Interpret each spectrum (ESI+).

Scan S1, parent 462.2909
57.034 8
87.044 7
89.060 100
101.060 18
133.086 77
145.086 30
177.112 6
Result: C19H44NO11+; most likely C19H40O11 as [M+NH4]+. No structure assigned. (p = 0.99). Retention 11.6 min.
Candidates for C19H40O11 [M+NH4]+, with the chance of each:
  OCCOCCOCCOCCOCC(O)COCCOCCOCCOCCO (in silico), p=0.06
  OCCOCCOCCOCCOCCOCC(O)COCCOCCOCCO (in silico), p=0.05
  something else, p=0.89
Fragment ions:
  57.034 = C3H5O+
  87.044 = C4H7O2+
  89.060 = C4H9O2+
  101.060 = C5H9O2+
  133.086 = C6H13O3+
  145.086 = C7H13O3+
  177.112 = C8H17O4+

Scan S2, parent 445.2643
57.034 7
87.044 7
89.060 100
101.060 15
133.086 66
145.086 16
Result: C19H41O11+; most likely C19H40O11 as [M+H]+. No structure assigned. (p = 0.98). Retention 11.6 min.
Fragment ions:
  57.034 = C3H5O+
  87.044 = C4H7O2+
  89.060 = C4H9O2+
  101.060 = C5H9O2+
  133.086 = C6H13O3+
  145.086 = C7H13O3+

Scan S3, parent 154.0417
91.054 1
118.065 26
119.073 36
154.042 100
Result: The ion is C8H9ClN+. (p = 0.99). Retention 11.6 min.
Candidates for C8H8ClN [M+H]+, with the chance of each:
  5-chloro-2,3-dihydro-1H-indole, Clc1ccc2c(c1)CCN2, p=0.12
  4-chloro-2,3-dihydro-1H-indole, Clc1cccc2c1CCN2, p=0.08
  7-chloro-2,3-dihydro-1H-indole, Clc1cccc2c1NCC2, p=0.07
  6-chloro-2,3-dihydro-1H-indole, Clc1ccc2c(c1)NCC2, p=0.03
  something else, p=0.70
Fragment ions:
  91.054 = C7H7+ (CH2ClN lost)
  118.065 = C8H8N+ (HCl lost)
  119.073 = C8H9N+•
  154.042 = precursor

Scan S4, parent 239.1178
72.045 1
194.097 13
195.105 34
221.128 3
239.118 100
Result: The ion is C15H15N2O+. (p = 1.00). Retention 11.7 min.
Fragment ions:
  72.045 = C3H6NO+ (C12H9N lost)
  194.097 = C14H12N+ (CH3NO lost)
  195.105 = C14H13N+•
  239.118 = precursor

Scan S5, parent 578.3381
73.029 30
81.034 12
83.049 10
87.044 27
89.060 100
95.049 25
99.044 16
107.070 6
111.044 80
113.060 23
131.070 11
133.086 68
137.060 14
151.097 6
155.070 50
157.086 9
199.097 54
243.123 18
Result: C24H52NO14+; most likely C24H48O14 as [M+NH4]+. No structure assigned. (p = 0.95). Retention 11.9 min.
Fragment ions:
  73.029 = C3H5O2+
  81.034 = C5H5O+
  83.049 = C5H7O+
  87.044 = C4H7O2+
  89.060 = C4H9O2+
  95.049 = C6H7O+
  99.044 = C5H7O2+
  107.070 = C4H11O3+
  111.044 = C6H7O2+
  113.060 = C6H9O2+
  131.070 = C6H11O3+
  133.086 = C6H13O3+
  137.060 = C8H9O2+
  151.097 = C6H15O4+
  155.070 = C8H11O3+
  157.086 = C8H13O3+
  199.097 = C10H15O4+
  243.123 = C12H19O5+

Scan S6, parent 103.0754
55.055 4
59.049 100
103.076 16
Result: The ion is C5H11O2+. Possibly formed in the source. (p = 1.00). Retention 11.9 min.
Fragment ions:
  55.055 = C4H7+ (CH4O2 lost)
  59.049 = C3H7O+ (C2H4O lost)
  103.076 = precursor

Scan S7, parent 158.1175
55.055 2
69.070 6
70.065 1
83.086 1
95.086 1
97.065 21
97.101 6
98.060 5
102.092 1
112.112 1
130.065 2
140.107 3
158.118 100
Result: The ion is C8H16NO2+. (p = 1.00). Retention 11.9 min.
Fragment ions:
  55.055 = C4H7+ (C4H9NO2 lost)
  69.070 = C5H9+ (C3H7NO2 lost)
  70.065 = C4H8N+ (C4H8O2 lost)
  83.086 = C6H11+ (C2H5NO2 lost)
  95.086 = C7H11+ (CH5NO2 lost)
  97.065 = C6H9O+ (C2H7NO lost)
  97.101 = C7H13+ (CH3NO2 lost)
  98.060 = C5H8NO+ (C3H8O lost)
  102.092 = C5H12NO+ (C3H4O lost)
  112.112 = C7H14N+ (CH2O2 lost)
  140.107 = C8H14NO+ (H2O lost)
  158.118 = precursor

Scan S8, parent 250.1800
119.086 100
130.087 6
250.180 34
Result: The ion is C15H24NO2+. (p = 1.00). Retention 11.9 min.
Fragment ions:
  119.086 = C9H11+ (C6H13NO2 lost)
  130.087 = C6H12NO2+ (C9H12 lost)
  250.180 = precursor

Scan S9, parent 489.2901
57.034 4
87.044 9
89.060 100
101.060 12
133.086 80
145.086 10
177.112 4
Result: The ion is C21H45O12+. (p = 0.97). Retention 12.0 min.
Fragment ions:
  57.034 = C3H5O+
  87.044 = C4H7O2+
  89.060 = C4H9O2+
  101.060 = C5H9O2+
  133.086 = C6H13O3+
  145.086 = C7H13O3+
  177.112 = C8H17O4+

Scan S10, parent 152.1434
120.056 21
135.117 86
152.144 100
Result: The ion is C10H18N+. (p = 1.00). Retention 12.1 min.
Fragment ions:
  135.117 = C10H15+ (NH3 lost)
  152.144 = precursor

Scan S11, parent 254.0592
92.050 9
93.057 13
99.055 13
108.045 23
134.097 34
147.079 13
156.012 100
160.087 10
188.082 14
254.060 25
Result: C10H12N3O3S+; most likely C10H11N3O3S as [M+H]+. No structure assigned. (p = 0.98). Retention 12.1 min.
Fragment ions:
  92.050 = C6H6N+ (C4H6N2O3S lost)
  93.057 = C6H7N+•
  99.055 = C4H7N2O+ (C6H5NO2S lost)
  108.045 = C6H6NO+ (C4H6N2O2S lost)
  134.097 = C9H12N+ (CN2O3S lost)
  147.079 = C8H9N3+•
  156.012 = C6H6NO2S+ (C4H6N2O lost)
  160.087 = C9H10N3+ (CH2O3S lost)
  188.082 = C10H10N3O+ (H2O2S lost)
  254.060 = precursor

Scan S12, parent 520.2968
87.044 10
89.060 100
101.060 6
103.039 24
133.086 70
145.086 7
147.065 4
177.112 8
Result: C21H46NO13+; most likely C21H42O13 as [M+NH4]+. No structure assigned. (p = 0.97). Retention 12.1 min.
Fragment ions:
  87.044 = C4H7O2+
  89.060 = C4H9O2+
  101.060 = C5H9O2+
  103.039 = C4H7O3+
  133.086 = C6H13O3+
  145.086 = C7H13O3+
  147.065 = C6H11O4+
  177.112 = C8H17O4+

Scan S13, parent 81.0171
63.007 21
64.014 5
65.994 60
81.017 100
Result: Unassigned. Retention 12.1 min.

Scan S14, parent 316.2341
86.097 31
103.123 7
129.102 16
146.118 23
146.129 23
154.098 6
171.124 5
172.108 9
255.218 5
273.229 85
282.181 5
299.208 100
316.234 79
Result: Best ion formula, uncertain: C14H30N5O3+. (p = 0.88). Retention 12.2 min.
Fragment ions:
  86.097 = C5H12N+
  103.123 = C5H15N2+
  129.102 = C6H13N2O+ (C8H17N3O2 lost)
  146.118 = C7H16NO2+ (C7H14N4O lost)
  146.129 = C6H16N3O+ (C8H14N2O2 lost)
  154.098 = C7H12N3O+ (C7H18N2O2 lost)
  171.124 = C7H15N4O+ (C7H15NO2 lost)
  172.108 = C7H14N3O2+ (C7H16N2O lost)
  255.218 = C13H27N4O+ (CH3NO2 lost)
  273.229 = C13H29N4O2+ (HNCO lost)
  299.208 = C14H27N4O3+ (NH3 lost)
  316.234 = precursor

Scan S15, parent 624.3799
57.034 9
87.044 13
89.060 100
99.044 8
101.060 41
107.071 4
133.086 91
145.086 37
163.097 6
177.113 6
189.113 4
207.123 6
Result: C26H58NO15+; most likely C26H54O15 as [M+NH4]+. No structure assigned. (p = 0.96). Retention 12.2 min.
Fragment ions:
  57.034 = C3H5O+
  87.044 = C4H7O2+
  89.060 = C4H9O2+
  99.044 = C5H7O2+
  101.060 = C5H9O2+
  107.071 = C4H11O3+
  133.086 = C6H13O3+
  145.086 = C7H13O3+
  163.097 = C7H15O4+
  177.113 = C8H17O4+
  189.113 = C9H17O4+
  207.123 = C9H19O5+

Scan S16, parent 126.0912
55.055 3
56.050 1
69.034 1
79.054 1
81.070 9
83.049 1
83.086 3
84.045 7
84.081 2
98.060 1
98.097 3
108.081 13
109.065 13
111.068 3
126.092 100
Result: The ion is C7H12NO+. (p = 1.00). Retention 12.2 min.
Fragment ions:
  55.055 = C4H7+ (C3H5NO lost)
  56.050 = C3H6N+ (C4H6O lost)
  69.034 = C4H5O+ (C3H7N lost)
  79.054 = C6H7+ (CH5NO lost)
  81.070 = C6H9+ (CH3NO lost)
  83.049 = C5H7O+ (C2H5N lost)
  83.086 = C6H11+ (HNCO lost)
  84.045 = C4H6NO+ (C3H6 lost)
  84.081 = C5H10N+ (C2H2O lost)
  98.060 = C5H8NO+ (C2H4 lost)
  98.097 = C6H12N+ (CO lost)
  108.081 = C7H10N+ (H2O lost)
  109.065 = C7H9O+ (NH3 lost)
  126.092 = precursor

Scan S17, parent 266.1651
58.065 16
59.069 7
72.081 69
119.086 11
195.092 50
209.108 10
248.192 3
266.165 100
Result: [M+H]+, C17H19N3, N1(C)CCN2c3ncccc3Cc3ccccc3C2C1, Mirtazapine [level 2]. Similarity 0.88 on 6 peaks. Retention 12.2 min.
Fragment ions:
  72.081 = C4H10N+ (C13H10N2 lost)
  195.092 = C13H11N2+ (C4H9N lost)
  209.108 = C14H13N2+ (C3H7N lost)
  266.165 = precursor

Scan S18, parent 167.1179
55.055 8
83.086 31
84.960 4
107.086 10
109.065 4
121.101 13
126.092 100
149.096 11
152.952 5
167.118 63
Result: The ion is C9H15N2O+. (p = 1.00). Retention 12.2 min.
Fragment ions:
  55.055 = C4H7+ (C5H8N2O lost)
  83.086 = C6H11+ (C3H4N2O lost)
  107.086 = C8H11+ (CH4N2O lost)
  109.065 = C7H9O+ (C2H6N2 lost)
  126.092 = C7H12NO+ (C2H3N lost)
  167.118 = precursor

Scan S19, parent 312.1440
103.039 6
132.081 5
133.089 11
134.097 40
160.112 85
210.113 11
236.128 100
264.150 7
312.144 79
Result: C15H22NO6+; most likely C15H21NO6 as [M+H]+. No structure assigned. (p = 0.92). Retention 12.3 min.
Candidates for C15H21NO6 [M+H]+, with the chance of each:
  Cc1cccc(N(CCOCC(=O)O)CCOCC(=O)O)c1 (in silico), p=0.06
  Cc1ccc(N(CCOCC(=O)O)CCOCC(=O)O)cc1 (in silico), p=0.03
  COC(=O)OCCN(CCOC(=O)OC)c1cccc(C)c1, p=0.03
  something else, p=0.88
Fragment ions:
  103.039 = C4H7O3+
  132.081 = C9H10N+ (C6H12O6 lost)
  133.089 = C9H11N+•
  134.097 = C9H12N+ (C6H10O6 lost)
  160.112 = C11H14N+ (C4H8O6 lost)
  210.113 = C11H16NO3+ (C4H6O3 lost)
  236.128 = C13H18NO3+ (C2H4O3 lost)
  312.144 = precursor

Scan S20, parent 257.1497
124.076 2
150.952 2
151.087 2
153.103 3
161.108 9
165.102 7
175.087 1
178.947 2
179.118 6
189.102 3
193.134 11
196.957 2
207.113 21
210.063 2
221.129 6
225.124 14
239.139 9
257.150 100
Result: C12H21N2O4+; most likely C12H20N2O4 as [M+H]+. No structure assigned. (p = 0.97). Retention 12.3 min.
Fragment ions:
  124.076 = C7H10NO+ (C5H11NO3 lost)
  151.087 = C8H11N2O+ (C4H10O3 lost)
  153.103 = C8H13N2O+ (C4H8O3 lost)
  161.108 = C10H13N2+ (C2H8O4 lost)
  165.102 = C9H13N2O+ (C3H8O3 lost)
  175.087 = C10H11N2O+ (C2H10O3 lost)
  179.118 = C10H15N2O+ (C2H6O3 lost)
  189.102 = C11H13N2O+ (CH8O3 lost)
  193.134 = C11H17N2O+ (CH2O2 + H2O lost)
  207.113 = C11H15N2O2+ (CH6O2 lost)
  221.129 = C12H17N2O2+ (2 H2O lost)
  225.124 = C11H17N2O3+ (CH4O lost)
  239.139 = C12H19N2O3+ (H2O lost)
  257.150 = precursor

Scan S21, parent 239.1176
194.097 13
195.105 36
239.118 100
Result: C15H15N2O+; most likely C15H14N2O as [M+H]+. No structure assigned. (p = 0.97). Retention 12.3 min.
Candidates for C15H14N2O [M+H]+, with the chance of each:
  O=CNN1c2ccccc2CCc2ccccc21 (in silico), p=0.12
  9-ethyl-3-carbazolecarboxaldehyde oxime, CCn1c2ccccc2c2cc(C=NO)ccc21, p=0.07
  something else, p=0.81
Fragment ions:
  194.097 = C14H12N+ (CH3NO lost)
  195.105 = C14H13N+•
  239.118 = precursor

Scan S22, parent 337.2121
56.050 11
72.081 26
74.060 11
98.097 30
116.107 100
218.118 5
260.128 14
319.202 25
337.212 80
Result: Acebutolol, C18H28N2O4, [M+H]+, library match (level 2). SMILES O=C(C)c1cc(NC(=O)CCC)ccc1OCC(O)CNC(C)C. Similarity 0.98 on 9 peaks. Retention 12.3 min.
Fragment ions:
  56.050 = C3H6N+
  72.081 = C4H10N+ from *CNC(C)C
  74.060 = C3H8NO+
  98.097 = C6H12N+
  116.107 = C6H14NO+ from *CC(O)CNC(C)C
  218.118 = C13H16NO2+ (C5H13NO2 lost)
  260.128 = C15H18NO3+ (C3H11NO lost)
  319.202 = C18H27N2O3+ (H2O lost)
  337.212 = precursor

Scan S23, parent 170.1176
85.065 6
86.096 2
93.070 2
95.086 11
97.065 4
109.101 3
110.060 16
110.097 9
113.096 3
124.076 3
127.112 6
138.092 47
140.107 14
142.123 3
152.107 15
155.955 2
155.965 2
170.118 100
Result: The ion is C9H16NO2+. (p = 1.00). Retention 12.4 min.
Fragment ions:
  85.065 = C5H9O+ (C4H7NO lost)
  86.096 = C5H12N+ (C4H4O2 lost)
  93.070 = C7H9+ (C2H7NO2 lost)
  95.086 = C7H11+ (C2H5NO2 lost)
  97.065 = C6H9O+ (C3H7NO lost)
  109.101 = C8H13+ (CH3NO2 lost)
  110.060 = C6H8NO+ (C3H8O lost)
  110.097 = C7H12N+ (C2H4O2 lost)
  113.096 = C7H13O+ (C2H3NO lost)
  124.076 = C7H10NO+ (C2H6O lost)
  127.112 = C8H15O+ (HNCO lost)
  138.092 = C8H12NO+ (CH4O lost)
  140.107 = C8H14NO+ (CH2O lost)
  142.123 = C8H16NO+ (CO lost)
  152.107 = C9H14NO+ (H2O lost)
  170.118 = precursor

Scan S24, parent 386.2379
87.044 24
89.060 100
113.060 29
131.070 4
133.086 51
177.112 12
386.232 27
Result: C16H36NO9+; most likely C16H32O9 as [M+NH4]+. No structure assigned. (p = 0.99). Retention 12.4 min.
Fragment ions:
  87.044 = C4H7O2+
  89.060 = C4H9O2+
  113.060 = C6H9O2+
  131.070 = C6H11O3+
  133.086 = C6H13O3+
  177.112 = C8H17O4+

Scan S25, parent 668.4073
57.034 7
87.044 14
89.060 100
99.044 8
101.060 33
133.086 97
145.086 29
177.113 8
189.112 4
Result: C28H62NO16+; most likely C28H58O16 as [M+NH4]+. No structure assigned. (p = 0.96). Retention 12.5 min.
Fragment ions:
  57.034 = C3H5O+
  87.044 = C4H7O2+
  89.060 = C4H9O2+
  99.044 = C5H7O2+
  101.060 = C5H9O2+
  133.086 = C6H13O3+
  145.086 = C7H13O3+
  177.113 = C8H17O4+
  189.112 = C9H17O4+

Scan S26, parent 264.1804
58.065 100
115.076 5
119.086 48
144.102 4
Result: Best ion formula, uncertain: C12H26NO5+. (p = 0.55). Retention 12.5 min.
Fragment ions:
  58.065 = C3H8N+
  115.076 = C6H11O2+ (C6H15NO3 lost)
  119.086 = C9H11+ (C3H15NO5 lost)
  144.102 = C7H14NO2+ (C5H12O3 lost)

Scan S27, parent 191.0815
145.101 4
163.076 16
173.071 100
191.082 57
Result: C10H11N2O2+; most likely C10H10N2O2 as [M+H]+. No structure assigned. (p = 0.90). Retention 12.5 min.
Candidates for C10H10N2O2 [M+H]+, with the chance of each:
  2-[(1S)-1-hydroxyethyl]-1H-quinazolin-4-one, CC(O)c1nc(O)c2ccccc2n1, p=0.12
  O=c1[nH]c2cccc3c2n1CCC3O, p=0.06
  2-hydroxy-2,3-dihydro-1H-pyrazolo[1,2-a]indazol-5-one, O=c1c2ccccc2n2n1CC(O)C2, p=0.04
  something else, p=0.78
Fragment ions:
  173.071 = C10H9N2O+ (H2O lost)
  191.082 = precursor

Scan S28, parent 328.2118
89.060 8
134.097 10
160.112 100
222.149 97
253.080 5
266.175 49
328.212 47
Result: The ion is C17H30NO5+. Class: Benzene and substituted derivatives. (p = 0.99). Retention 12.5 min.
Fragment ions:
  134.097 = C9H12N+ (C8H18O5 lost)
  160.112 = C11H14N+ (C6H16O5 lost)
  222.149 = C13H20NO2+ (C4H10O3 lost)
  266.175 = C15H24NO3+ (C2H6O2 lost)
  328.212 = precursor

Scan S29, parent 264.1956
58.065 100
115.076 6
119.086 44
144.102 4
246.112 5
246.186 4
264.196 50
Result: The ion is C16H26NO2+. (p = 1.00). Retention 12.5 min.
Fragment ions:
  58.065 = C3H8N+
  115.076 = C6H11O2+ (C10H15N lost)
  119.086 = C9H11+ (C7H15NO2 lost)
  144.102 = C7H14NO2+ (C9H12 lost)
  246.186 = C16H24NO+ (H2O lost)
  264.196 = precursor

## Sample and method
Instrument: Q Exactive HF
Study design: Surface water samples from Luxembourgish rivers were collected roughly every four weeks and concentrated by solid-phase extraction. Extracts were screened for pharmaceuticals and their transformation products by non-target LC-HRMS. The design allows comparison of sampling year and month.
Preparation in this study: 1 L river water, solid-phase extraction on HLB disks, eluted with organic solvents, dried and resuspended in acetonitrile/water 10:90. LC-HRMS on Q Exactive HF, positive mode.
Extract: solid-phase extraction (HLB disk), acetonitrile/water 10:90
Material: river surface water
Method: LC-HRMS Q Exactive HF, positive mode
Setting: river, Luxembourg monitoring
Study: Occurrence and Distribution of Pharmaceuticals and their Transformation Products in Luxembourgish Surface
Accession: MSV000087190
